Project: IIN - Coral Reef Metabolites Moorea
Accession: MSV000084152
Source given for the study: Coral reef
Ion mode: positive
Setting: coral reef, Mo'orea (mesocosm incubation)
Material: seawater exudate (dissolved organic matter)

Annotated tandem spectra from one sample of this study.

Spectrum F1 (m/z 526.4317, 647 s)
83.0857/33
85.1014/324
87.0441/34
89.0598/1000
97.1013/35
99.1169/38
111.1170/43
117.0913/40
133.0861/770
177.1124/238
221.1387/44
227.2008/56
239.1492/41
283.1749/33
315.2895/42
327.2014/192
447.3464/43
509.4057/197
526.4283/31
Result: Ion C27H60NO8+, likely [M+NH4]+ of C27H56O8; structure open. Likely class: Organooxygen compounds.
Assigned peaks: m/z 526.4283 C27H60NO8+ precursor; m/z 509.4057 C27H57O8+; m/z 327.2014 C14H31O8+; m/z 239.1492 C10H23O6+; m/z 227.2008 C14H27O2+; m/z 117.0913 C6H13O2+; m/z 111.1170 C8H15+; m/z 85.1014 C6H13+
Structure candidates for C27H56O8 [M+NH4]+, most likely first: 0.19 CCCCCCCCCCCCCOCCOCCOCCOCCOCCOCCOCCO; 0.10 CCCCCCCCCCCC(C)OCCOCCOCCOCCOCCOCCOCCO (in silico); 0.71 not listed

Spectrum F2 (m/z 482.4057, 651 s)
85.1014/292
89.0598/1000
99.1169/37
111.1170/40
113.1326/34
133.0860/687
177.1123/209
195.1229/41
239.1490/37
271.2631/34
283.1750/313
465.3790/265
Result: Ion C25H56NO7+, likely [M+NH4]+ of C25H52O7; structure open. Likely class: Organooxygen compounds.
Assigned peaks: m/z 465.3790 C25H53O7+; m/z 283.1750 C12H27O7+; m/z 195.1229 C8H19O5+; m/z 85.1014 C6H13+
Structure candidates for C25H52O7 [M+NH4]+, most likely first: 0.30 CCCCCCCCCCCCCOCCOCCOCCOCCOCCOCCO; 0.09 CC(C)CCCCCCCCCCOCCOCCOCCOCCOCCOCCO; 0.61 not listed

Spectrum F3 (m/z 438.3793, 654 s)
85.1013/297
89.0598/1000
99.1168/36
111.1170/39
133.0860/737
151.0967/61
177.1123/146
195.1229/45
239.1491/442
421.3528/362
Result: Ion C23H52NO6+, likely [M+NH4]+ of C23H48O6; structure open. Likely class: Organooxygen compounds.
Assigned peaks: m/z 421.3528 C23H49O6+; m/z 239.1491 C10H23O6+; m/z 195.1229 C8H19O5+; m/z 151.0967 C6H15O4+; m/z 85.1013 C6H13+
Structure candidates for C23H48O6 [M+NH4]+, most likely first: 0.30 2-[2-[2-[2-(2-tridecoxyethoxy)ethoxy]ethoxy]ethoxy]ethanol, CCCCCCCCCCCCCOCCOCCOCCOCCOCCO; 0.70 not listed

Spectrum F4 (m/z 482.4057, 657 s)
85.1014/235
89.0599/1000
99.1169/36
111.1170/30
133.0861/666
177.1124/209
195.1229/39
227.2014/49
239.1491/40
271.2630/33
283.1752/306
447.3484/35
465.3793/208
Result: Ion C25H56NO7+, likely [M+NH4]+ of C25H52O7; structure open. Likely class: Organooxygen compounds.
Assigned peaks: m/z 465.3793 C25H53O7+; m/z 283.1752 C12H27O7+; m/z 227.2014 C14H27O2+; m/z 85.1014 C6H13+
Structure candidates for C25H52O7 [M+NH4]+, most likely first: 0.30 CCCCCCCCCCCCCOCCOCCOCCOCCOCCOCCO; 0.09 CC(C)CCCCCCCCCCOCCOCCOCCOCCOCCOCCO; 0.61 not listed

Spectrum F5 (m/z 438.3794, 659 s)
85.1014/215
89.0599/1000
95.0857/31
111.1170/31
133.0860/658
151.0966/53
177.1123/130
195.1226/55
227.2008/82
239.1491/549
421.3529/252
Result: Ion C23H52NO6+, likely [M+NH4]+ of C23H48O6; structure open. Likely class: Organooxygen compounds.
Assigned peaks: m/z 421.3529 C23H49O6+; m/z 239.1491 C10H23O6+; m/z 227.2008 C14H27O2+; m/z 195.1226 C8H19O5+; m/z 151.0966 C6H15O4+; m/z 85.1014 C6H13+
Structure candidates for C23H48O6 [M+NH4]+, most likely first: 0.30 2-[2-[2-[2-(2-tridecoxyethoxy)ethoxy]ethoxy]ethoxy]ethanol, CCCCCCCCCCCCCOCCOCCOCCOCCOCCO; 0.70 not listed

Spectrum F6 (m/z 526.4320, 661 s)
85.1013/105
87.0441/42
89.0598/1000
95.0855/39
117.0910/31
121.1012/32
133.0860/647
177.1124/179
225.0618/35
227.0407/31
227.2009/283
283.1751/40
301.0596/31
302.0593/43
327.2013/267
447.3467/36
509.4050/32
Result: Ion C27H60NO8+, likely [M+NH4]+ of C27H56O8; structure open.
Assigned peaks: m/z 327.2013 C14H31O8+; m/z 227.2009 C14H27O2+; m/z 87.0441 C4H7O2+; m/z 85.1013 C6H13+
Structure candidates for C27H56O8 [M+NH4]+, most likely first: 0.45 CCCCCCCCCCCCCOCCOCCOCCOCCOCCOCCOCCO; 0.06 CC(C)CCCCCCCCCCOCCOCCOCCOCCOCCOCCOCCO; 0.49 not listed

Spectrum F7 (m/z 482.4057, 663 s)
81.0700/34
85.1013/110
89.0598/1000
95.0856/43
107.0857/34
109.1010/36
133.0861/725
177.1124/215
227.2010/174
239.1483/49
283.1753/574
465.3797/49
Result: Ion C25H56NO7+, likely [M+NH4]+ of C25H52O7; structure open. Likely class: Organooxygen compounds.
Assigned peaks: m/z 465.3797 C25H53O7+; m/z 283.1753 C12H27O7+; m/z 239.1483 C10H23O6+; m/z 227.2010 C14H27O2+; m/z 95.0856 C7H11+; m/z 85.1013 C6H13+
Structure candidates for C25H52O7 [M+NH4]+, most likely first: 0.28 CCCCCCCCCCCCCOCCOCCOCCOCCOCCOCCO; 0.06 CCCCCCCCCCCC(C)OCCOCCOCCOCCOCCOCCO (in silico); 0.66 not listed

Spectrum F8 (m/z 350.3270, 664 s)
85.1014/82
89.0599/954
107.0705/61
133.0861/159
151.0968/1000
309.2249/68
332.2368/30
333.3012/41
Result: Ion C19H44NO4+, likely [M+NH4]+ of C19H40O4; structure open. Likely class: Organooxygen compounds.
Assigned peaks: m/z 333.3012 C19H41O4+; m/z 151.0968 C6H15O4+; m/z 107.0705 C4H11O3+; m/z 85.1014 C6H13+
Structure candidates for C19H40O4 [M+NH4]+, most likely first: 0.50 2-[2-(2-tridecoxyethoxy)ethoxy]ethanol, CCCCCCCCCCCCCOCCOCCOCCO; 0.09 2-[2-(2-tridecan-2-yloxyethoxy)ethoxy]ethanol, CCCCCCCCCCCC(C)OCCOCCOCCO; 0.41 not listed

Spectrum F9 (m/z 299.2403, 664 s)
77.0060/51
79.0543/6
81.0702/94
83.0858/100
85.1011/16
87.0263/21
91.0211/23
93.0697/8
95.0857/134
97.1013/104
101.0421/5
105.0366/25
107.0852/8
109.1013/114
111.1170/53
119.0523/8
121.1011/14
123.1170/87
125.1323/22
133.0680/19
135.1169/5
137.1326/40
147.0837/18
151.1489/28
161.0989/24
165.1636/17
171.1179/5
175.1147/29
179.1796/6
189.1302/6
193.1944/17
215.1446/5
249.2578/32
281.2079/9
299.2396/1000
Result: Ion C18H35OS+, likely [M+H]+ of C18H34OS; structure open.
Assigned peaks: m/z 299.2396 C18H35OS+ precursor; m/z 249.2578 C18H33+; m/z 193.1944 C14H25+; m/z 189.1302 C10H21OS+; m/z 179.1796 C13H23+; m/z 175.1147 C9H19OS+; m/z 165.1636 C12H21+; m/z 161.0989 C8H17OS+; m/z 151.1489 C11H19+; m/z 147.0837 C7H15OS+; m/z 137.1326 C10H17+; m/z 135.1169 C10H15+; m/z 133.0680 C6H13OS+; m/z 125.1323 C9H17+; m/z 123.1170 C9H15+; m/z 121.1011 C9H13+; m/z 119.0523 C5H11OS+; m/z 111.1170 C8H15+; m/z 109.1013 C8H13+; m/z 107.0852 C8H11+; m/z 105.0366 C4H9OS+; m/z 101.0421 C5H9S+; m/z 97.1013 C7H13+; m/z 95.0857 C7H11+; m/z 93.0697 C7H9+; m/z 91.0211 C3H7OS+; m/z 87.0263 C4H7S+; m/z 85.1011 C6H13+; m/z 83.0858 C6H11+; m/z 81.0702 C6H9+; m/z 79.0543 C6H7+; m/z 77.0060 C2H5OS+

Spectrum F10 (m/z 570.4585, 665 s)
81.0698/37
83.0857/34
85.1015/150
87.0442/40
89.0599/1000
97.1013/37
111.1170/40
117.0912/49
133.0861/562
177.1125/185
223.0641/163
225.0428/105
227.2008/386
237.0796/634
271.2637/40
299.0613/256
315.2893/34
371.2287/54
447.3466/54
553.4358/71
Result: Ion C29H64NO9+, likely [M+NH4]+ of C29H60O9; structure open. Likely class: Organooxygen compounds.
Assigned peaks: m/z 371.2287 C16H35O9+; m/z 271.2637 C17H35O2+; m/z 227.2008 C14H27O2+; m/z 177.1125 C8H17O4+; m/z 133.0861 C6H13O3+; m/z 117.0912 C6H13O2+; m/z 111.1170 C8H15+; m/z 89.0599 C4H9O2+; m/z 87.0442 C4H7O2+; m/z 85.1015 C6H13+
Structure candidates for C29H60O9 [M+NH4]+, most likely first: 0.25 CCCCCCCCCCCCCOCCOCCOCCOCCOCCOCCOCCOCCO; 0.03 CC(C)CCCCCCCCCCOCCOCCOCCOCCOCCOCCOCCOCCO; 0.72 not listed

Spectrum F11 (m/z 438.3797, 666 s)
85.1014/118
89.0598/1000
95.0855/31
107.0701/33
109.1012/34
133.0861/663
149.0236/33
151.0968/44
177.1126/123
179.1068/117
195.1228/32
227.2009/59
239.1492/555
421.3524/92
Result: Ion C23H52NO6+, likely [M+NH4]+ of C23H48O6; structure open. Likely class: Organooxygen compounds.
Assigned peaks: m/z 421.3524 C23H49O6+; m/z 239.1492 C10H23O6+; m/z 227.2009 C14H27O2+; m/z 179.1068 C11H15O2+; m/z 151.0968 C6H15O4+; m/z 85.1014 C6H13+
Structure candidates for C23H48O6 [M+NH4]+, most likely first: 0.30 2-[2-[2-[2-(2-tridecoxyethoxy)ethoxy]ethoxy]ethoxy]ethanol, CCCCCCCCCCCCCOCCOCCOCCOCCOCCO; 0.70 not listed

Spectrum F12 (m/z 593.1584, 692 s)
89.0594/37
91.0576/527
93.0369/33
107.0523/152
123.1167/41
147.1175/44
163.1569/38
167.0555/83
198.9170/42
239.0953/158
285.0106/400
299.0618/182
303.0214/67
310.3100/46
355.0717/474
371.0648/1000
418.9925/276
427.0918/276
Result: Unassigned.

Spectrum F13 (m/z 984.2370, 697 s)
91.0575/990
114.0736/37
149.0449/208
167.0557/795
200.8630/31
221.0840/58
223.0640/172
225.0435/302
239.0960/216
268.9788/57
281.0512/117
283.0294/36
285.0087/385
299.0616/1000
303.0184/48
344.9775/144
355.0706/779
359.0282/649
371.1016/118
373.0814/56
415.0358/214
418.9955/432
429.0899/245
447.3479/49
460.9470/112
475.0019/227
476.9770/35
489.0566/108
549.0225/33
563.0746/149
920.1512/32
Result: No confident match or formula.

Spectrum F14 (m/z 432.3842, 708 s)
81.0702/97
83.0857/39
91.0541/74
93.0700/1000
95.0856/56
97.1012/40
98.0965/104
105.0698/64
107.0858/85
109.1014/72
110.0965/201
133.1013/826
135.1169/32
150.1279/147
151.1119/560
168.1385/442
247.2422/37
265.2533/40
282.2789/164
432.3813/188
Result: Ion C28H50NO2+, likely [M+H]+ of C28H49NO2; structure open.
Assigned peaks: m/z 432.3813 C28H50NO2+ precursor; m/z 282.2789 C18H36NO+; m/z 168.1385 C10H18NO+; m/z 151.1119 C10H15O+; m/z 150.1279 C10H16N+; m/z 133.1013 C10H13+; m/z 110.0965 C7H12N+; m/z 109.1014 C8H13+; m/z 107.0858 C8H11+; m/z 105.0698 C8H9+; m/z 98.0965 C6H12N+; m/z 95.0856 C7H11+; m/z 93.0700 C7H9+; m/z 91.0541 C7H7+; m/z 81.0702 C6H9+

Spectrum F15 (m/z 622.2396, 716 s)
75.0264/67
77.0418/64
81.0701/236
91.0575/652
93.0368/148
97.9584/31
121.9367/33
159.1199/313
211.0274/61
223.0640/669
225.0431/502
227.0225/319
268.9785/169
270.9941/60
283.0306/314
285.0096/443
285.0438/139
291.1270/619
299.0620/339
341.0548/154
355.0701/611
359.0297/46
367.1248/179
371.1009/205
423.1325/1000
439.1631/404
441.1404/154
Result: No annotation.

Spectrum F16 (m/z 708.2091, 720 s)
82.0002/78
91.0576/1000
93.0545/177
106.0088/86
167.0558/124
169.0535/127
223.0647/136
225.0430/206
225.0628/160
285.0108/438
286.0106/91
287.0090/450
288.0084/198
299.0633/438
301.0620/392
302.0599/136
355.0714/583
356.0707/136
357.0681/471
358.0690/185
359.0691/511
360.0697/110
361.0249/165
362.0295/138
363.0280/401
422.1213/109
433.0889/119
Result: Unknown.

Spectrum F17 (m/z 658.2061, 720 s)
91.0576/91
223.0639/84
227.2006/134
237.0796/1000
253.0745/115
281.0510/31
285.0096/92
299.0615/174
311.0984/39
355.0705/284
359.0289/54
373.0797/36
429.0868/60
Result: Unknown.

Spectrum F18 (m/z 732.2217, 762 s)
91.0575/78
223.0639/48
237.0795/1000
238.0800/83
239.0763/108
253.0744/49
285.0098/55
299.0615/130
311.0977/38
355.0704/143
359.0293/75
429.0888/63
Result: No confident match or formula.
